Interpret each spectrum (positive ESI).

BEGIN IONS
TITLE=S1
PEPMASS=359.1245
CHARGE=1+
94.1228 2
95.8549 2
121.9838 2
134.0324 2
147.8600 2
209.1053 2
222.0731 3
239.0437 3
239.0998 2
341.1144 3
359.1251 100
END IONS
Unassigned. Retention 470 s. CE 35.

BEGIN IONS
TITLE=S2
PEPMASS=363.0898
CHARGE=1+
185.0420 6 C6H10NaO5+
201.0370 16 C6H10NaO6+
203.0529 1 C6H12NaO6+
243.0482 2 C8H12NaO7+
345.0799 4 C12H18NaO10+
363.0904 100 precursor
END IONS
Ion C12H20NaO11+, likely [M+Na]+ of C12H20O11; structure open. Retention 473 s. CE 35.
Candidates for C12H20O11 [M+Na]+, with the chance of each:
  lactobiono-1,5-lactone, O=C1OC(CO)C(OC2OC(CO)C(O)C(O)C2O)C(O)C1O (35%)
  CC1OC(O)(OC2C(=O)OC(C(O)CO)C2O)C(O)C(O)C1O (4%)
  none of these (61%)

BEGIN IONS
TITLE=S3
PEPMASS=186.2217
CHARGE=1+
57.0698 8 C4H9+
72.0675 1
74.0964 5 C4H12N+
102.8869 1
112.8662 1
128.1434 1 C8H18N+
130.1591 19 C8H20N+
168.0473 1
186.2220 100 precursor
END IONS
The ion is C12H28N+. Likely class: Organonitrogen compounds. Retention 475 s. CE 35.

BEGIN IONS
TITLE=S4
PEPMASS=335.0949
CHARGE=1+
155.0316 1
185.0423 1 C6H10NaO5+
317.0849 22 C11H18NaO9+
335.0954 100 precursor
END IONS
Ion C11H20NaO10+, likely [M+Na]+ of C11H20O10; structure open. Retention 471 s. CE 35.
Candidates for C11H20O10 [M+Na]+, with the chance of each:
  Gaxilose, O=CC(O)C(O)C(CO)OC1OC(CO)C(O)C(O)C1O (20%)
  2-O-b-Galactopyranosyl-xylose, OCC1OC(OC2C(O)OCC(O)C2O)C(O)C(O)C1O (11%)
  Galactose-beta-1,4-xylose, OCC1OC(OC2COC(O)C(O)C2O)C(O)C(O)C1O (9%)
  beta-Gal-(1->3)-Ara, OCC1OC(OC2C(O)COC(O)C2O)C(O)C(O)C1O (8%)
  none of these (52%)

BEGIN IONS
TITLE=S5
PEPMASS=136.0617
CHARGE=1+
67.0290 1 C3H3N2+
92.0242 4 C4H2N3+
94.0399 4 C4H4N3+
109.0508 1 C4H5N4+
112.0506 1
119.0352 25 C5H3N4+
136.0618 100 precursor
END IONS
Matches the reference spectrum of Adenine. Formula C5H5N5, ion [M+H]+, structure Nc1ncnc2[nH]cnc12. Retention 476 s. CE 35.

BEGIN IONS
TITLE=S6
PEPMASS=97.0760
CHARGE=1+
52.0182 2 C3H2N+
56.0495 6 C3H6N+
69.0336 2
69.0446 6 C3H5N2+
70.0651 16 C4H8N+
74.9736 1
80.0131 2
82.0526 2
88.0395 1
93.8557 1
97.0760 100 precursor
END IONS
The ion is C5H9N2+. Retention 470 s. CE 35.

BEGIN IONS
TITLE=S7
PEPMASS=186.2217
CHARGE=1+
57.0698 7 C4H9+
68.0983 1
74.0964 5 C4H12N+
86.0964 1
104.9923 1
115.0055 1
119.9149 1
128.1433 2 C8H18N+
130.1591 20 C8H20N+
134.9864 1
186.2220 100 precursor
END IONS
The ion is C12H28N+. Likely class: Organonitrogen compounds. Retention 470 s. CE 35.

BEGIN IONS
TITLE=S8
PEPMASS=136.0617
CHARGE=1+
67.0290 2 C3H3N2+
92.0243 4 C4H2N3+
94.0399 4 C4H4N3+
109.0508 1 C4H5N4+
112.0505 1
119.0352 23 C5H3N4+
136.0618 100 precursor
END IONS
Neutral formula C5H5N5 ([M+H]+); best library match Adenine, SMILES Nc1ncnc2[nH]cnc12. Retention 471 s. CE 35.

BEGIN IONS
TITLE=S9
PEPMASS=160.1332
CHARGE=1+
55.0542 45 C4H7+
58.0652 2 C3H8N+
59.0492 8 C3H7O+
60.0807 27 C3H10N+
83.0491 5 C5H7O+
101.0598 42 C5H9O2+
112.0989 1
131.1178 4
132.1214 13
160.1334 100 precursor
END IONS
The ion is C8H18NO2+. Retention 469 s. CE 35.

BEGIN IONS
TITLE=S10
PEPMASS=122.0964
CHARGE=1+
53.0386 2 C4H5+
56.0494 4 C3H6N+
57.0334 3
69.9586 1
74.0600 1
79.0542 6 C6H7+
80.9479 1
81.0698 2 C6H9+
91.0541 1 C7H7+
94.0651 1 C6H8N+
95.0491 2
95.0604 1
104.0671 1
104.0706 5
105.0446 1
106.0651 2 C7H8N+
107.0729 3 C7H9N+•
122.0965 100 precursor
END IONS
The ion is C8H12N+. Retention 473 s. CE 35.

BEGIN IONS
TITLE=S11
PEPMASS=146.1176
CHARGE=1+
58.0651 3
60.0807 33 C3H10N+
86.0964 2
87.0440 87 C4H7O2+
146.1177 100 precursor
END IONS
The ion is C7H16NO2+. Retention 477 s. CE 35.

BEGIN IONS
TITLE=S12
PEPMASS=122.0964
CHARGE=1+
53.0386 1 C4H5+
56.0495 4 C3H6N+
57.0335 3
60.9640 1
65.0387 1 C5H5+
79.0542 8 C6H7+
80.9478 2
81.0448 1
81.0698 2 C6H9+
91.0542 1 C7H7+
93.0573 1 C6H7N+•
94.0651 1 C6H8N+
95.0492 2
104.0707 4
106.0653 3 C7H8N+
107.0730 4 C7H9N+•
120.0807 1
122.0966 100 precursor
END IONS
Ion C8H12N+, likely [M+H]+ of C8H11N; structure open. Retention 468 s. CE 35.
Candidates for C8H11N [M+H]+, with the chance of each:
  2,4,6-Trimethylpyridine, Cc1cc(C)nc(C)c1 (40%)
  2,3,6-trimethylpyridine, Cc1ccc(C)c(C)n1 (6%)
  none of these (54%)

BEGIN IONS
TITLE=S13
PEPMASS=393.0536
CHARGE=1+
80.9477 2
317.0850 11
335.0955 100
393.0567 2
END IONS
No confident match or formula. Retention 469 s. CE 35.

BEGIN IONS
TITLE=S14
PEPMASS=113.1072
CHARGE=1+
56.0494 3 C3H6N+
58.0651 1 C3H8N+
69.0446 2
70.0651 3 C4H8N+
71.0604 1
84.0682 1
84.0807 4 C5H10N+
85.0761 1
113.1073 100 precursor
END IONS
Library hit: 1,4-Diazabicyclo[2.2.2]octane; C6H12N2; [M+H]+; C1CN2CCN1CC2. Retention 477 s. CE 35.

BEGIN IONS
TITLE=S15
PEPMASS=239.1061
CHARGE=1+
70.0649 5 C4H8N+
72.9216 2
84.0806 3 C5H10N+
88.0756 9 C4H10NO+
99.0916 4 C5H11N2+
109.1010 2
112.0995 4
123.0807 2
128.0945 3
131.1178 20 C6H15N2O+
136.0762 2
152.0378 8 C4H10NO3S+
164.0377 2 C5H10NO3S+
192.0573 2
194.2361 2
196.1229 2
239.1065 100 precursor
END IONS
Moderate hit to 4-(2-Hydroxyethyl)-1-piperazineethanesulfonic acid, O=S(=O)(O)CCN1CCN(CCO)CC1; C8H18N2O4S as [M+H]+. The formula is firmer than the structure. Retention 471 s. CE 35.

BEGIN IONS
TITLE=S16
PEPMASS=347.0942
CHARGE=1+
70.0651 2 C4H8N+
84.0807 4 C5H10N+
92.9482 1
97.0762 3 C5H9N2+
112.0994 14
113.1070 2 C6H13N2+
152.0377 2 C4H10NO3S+
155.0433 1
164.0376 2 C5H10NO3S+
180.8757 1
192.0565 6
196.0639 4 C6H14NO4S+
213.9419 1
220.1271 1
221.0956 11 C8H17N2O3S+
239.1063 9 C8H19N2O4S+
347.0947 100 precursor
END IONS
Ion C10H23N2O7S2+, likely [M+H]+ of C10H22N2O7S2; structure open. Retention 475 s. CE 35.
Candidates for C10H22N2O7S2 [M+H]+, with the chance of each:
  O=S(=O)(O)CCOCCN1CCN(CCS(=O)(=O)O)CC1 (in silico) (21%)
  O=S(=O)(O)CCOS(=O)(=O)CCN1CCN(CCO)CC1 (5%)
  none of these (74%)

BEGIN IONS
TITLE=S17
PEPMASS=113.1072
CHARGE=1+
56.0495 3 C3H6N+
58.0651 1 C3H8N+
68.0494 1
69.0447 2
70.0651 4 C4H8N+
84.0682 1
84.0809 4 C5H10N+
85.0761 1
98.0839 1
113.1074 100 precursor
END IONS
[M+H]+, C6H12N2, C1CN2CCN1CC2, 1,4-Diazabicyclo[2.2.2]octane [level 2] A positional isomer or stereoisomer could give the same spectrum. Retention 472 s. CE 35.

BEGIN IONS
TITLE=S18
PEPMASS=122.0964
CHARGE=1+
53.0386 2 C4H5+
56.0495 4 C3H6N+
57.0335 4
79.0543 7 C6H7+
81.0450 1
81.0700 2 C6H9+
94.0653 1 C6H8N+
94.0734 1
95.0492 1
104.0707 5
105.0607 1
106.0652 3 C7H8N+
107.0731 4 C7H9N+•
122.0966 100 precursor
END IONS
Ion C8H12N+, likely [M+H]+ of C8H11N; structure open. Likely class: Pyridines and derivatives. Retention 477 s. CE 35.
Candidates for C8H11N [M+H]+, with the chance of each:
  2,4,6-Trimethylpyridine, Cc1cc(C)nc(C)c1 (40%)
  2,3,6-trimethylpyridine, Cc1ccc(C)c(C)n1 (6%)
  none of these (54%)

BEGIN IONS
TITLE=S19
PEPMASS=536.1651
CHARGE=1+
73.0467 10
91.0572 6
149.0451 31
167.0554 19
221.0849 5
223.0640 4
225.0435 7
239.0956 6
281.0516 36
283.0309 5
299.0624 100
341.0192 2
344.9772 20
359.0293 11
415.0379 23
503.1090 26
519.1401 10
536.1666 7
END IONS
Unknown. Retention 473 s. CE 35.

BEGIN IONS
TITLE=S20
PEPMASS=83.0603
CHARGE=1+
55.0542 2
56.0494 11 C3H6N+
60.0766 2
83.0603 100 precursor
END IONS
The ion is C4H7N2+. May be an in-source fragment. Retention 474 s. CE 35.

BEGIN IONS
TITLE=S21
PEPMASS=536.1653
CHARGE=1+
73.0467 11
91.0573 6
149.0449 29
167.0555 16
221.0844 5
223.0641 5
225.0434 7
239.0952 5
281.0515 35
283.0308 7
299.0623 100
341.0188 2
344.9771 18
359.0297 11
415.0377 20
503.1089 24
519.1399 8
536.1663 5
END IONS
No annotation. Retention 478 s. CE 35.

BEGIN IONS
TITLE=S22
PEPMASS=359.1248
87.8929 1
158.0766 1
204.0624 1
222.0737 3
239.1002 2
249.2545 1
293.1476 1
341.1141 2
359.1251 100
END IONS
Not annotated. Retention 475 s. CE 35.

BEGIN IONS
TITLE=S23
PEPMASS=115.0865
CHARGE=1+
58.0652 3
70.0287 2
70.0650 8 C4H8N+
71.0603 4 C3H7N2+
72.0443 2
74.0965 3
80.0494 4
87.0917 100 C4H11N2+
97.0758 4
98.0600 7 C5H8NO+
115.0866 46 precursor
END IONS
Ion C5H11N2O+, likely [M+H]+ of C5H10N2O; structure open. Retention 477 s. CE 35.
Candidates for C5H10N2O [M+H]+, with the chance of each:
  1-piperazinecarboxaldehyde, O=CN1CCNCC1 (24%)
  none of these (76%)

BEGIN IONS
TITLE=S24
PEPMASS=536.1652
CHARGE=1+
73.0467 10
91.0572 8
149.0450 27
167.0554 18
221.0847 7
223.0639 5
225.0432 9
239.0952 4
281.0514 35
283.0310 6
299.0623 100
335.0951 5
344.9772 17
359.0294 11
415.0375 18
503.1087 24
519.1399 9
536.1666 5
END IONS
Not annotated. Retention 468 s. CE 35.

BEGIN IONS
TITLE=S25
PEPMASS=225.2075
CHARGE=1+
61.9114 2
70.0651 22 C4H8N+
82.0653 3
96.0808 100 C6H10N+
98.0967 4
101.9499 4
113.1074 7 C6H13N2+
133.1011 3
139.1232 16 C8H15N2+
142.0355 2
142.9483 6
158.9865 2
164.9297 4
208.1815 35 C12H22N3+
225.2080 25 precursor
END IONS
Ion C12H25N4+, likely [M+H]+ of C12H24N4; structure open. Retention 471 s. CE 35.
Candidates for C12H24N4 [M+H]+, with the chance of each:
  CC1CC2NC(C)NC3NC(C)CC(N1)C23 (18%)
  5,12-dimethyl-1,4,8,11-tetrazacyclotetradeca-4,11-diene, CC1=NCCNCCC(C)=NCCNCC1 (8%)
  CC1CC2NC(C)CC3NC(C)CC(N1)N32 (7%)
  none of these (67%)

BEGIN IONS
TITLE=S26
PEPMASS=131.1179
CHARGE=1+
56.0495 4 C3H6N+
58.0651 2 C3H8N+
70.0651 9 C4H8N+
72.0444 1
72.0808 1
82.9761 1
84.0683 2
84.0808 5 C5H10N+
85.0761 2
86.0602 3
87.0917 2
88.0758 15 C4H10NO+
106.1077 1
113.0710 1
113.1074 3 C6H13N2+
114.0551 1
129.1024 3
131.1181 100 precursor
END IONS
[M+H]+ of C6H14N2O. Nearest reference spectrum 1-Piperazineethanol, OCCN1CCNCC1; the fit is partial, so an isomer is as likely. Retention 469 s. CE 35.

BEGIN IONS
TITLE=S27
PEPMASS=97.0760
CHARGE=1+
56.0494 5 C3H6N+
69.0334 4
69.0447 6 C3H5N2+
70.0286 1
70.0651 12 C4H8N+
71.0128 2
75.9487 1
80.0130 2
82.0525 2
92.0615 1
97.0760 100 precursor
END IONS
The ion is C5H9N2+. May be an in-source fragment. Retention 474 s. CE 35.

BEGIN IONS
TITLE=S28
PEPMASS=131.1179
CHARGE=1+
56.0495 3 C3H6N+
58.0651 2 C3H8N+
60.0273 1
68.0494 1
70.0651 9 C4H8N+
72.0443 1
84.0682 2
84.0808 4 C5H10N+
85.0762 1
86.0601 3
87.0918 2
88.0757 16 C4H10NO+
90.0551 1
113.0710 1
113.1075 3 C6H13N2+
114.0551 1
129.1024 3
131.1180 100 precursor
END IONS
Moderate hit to 1-Piperazineethanol, OCCN1CCNCC1; C6H14N2O as [M+H]+. The formula is firmer than the structure. Retention 474 s. CE 35.

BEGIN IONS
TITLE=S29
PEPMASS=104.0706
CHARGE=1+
58.0651 90 C3H8N+
69.0334 28 C4H5O+
86.0600 27 C4H8NO+
87.0441 100 C4H7O2+
104.0707 26 precursor
END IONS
Ion C4H10NO2+, likely [M+H]+ of C4H9NO2; structure open. Retention 471 s. CE 35.
Candidates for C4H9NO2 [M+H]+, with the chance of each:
  gamma-Aminobutyric acid, NCCCC(=O)O (39%)
  none of these (61%)

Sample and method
Sample origin: Homo sapiens
Instrument: Thermo Orbitrap Fusion Lumos Tribrid
Sample metadata: clinical group: leukemia; material: pre-infusion CD19 CAR-T cells; method: HILIC positive mode; sample source: CAR-T cells; outcome: Long term responders
Data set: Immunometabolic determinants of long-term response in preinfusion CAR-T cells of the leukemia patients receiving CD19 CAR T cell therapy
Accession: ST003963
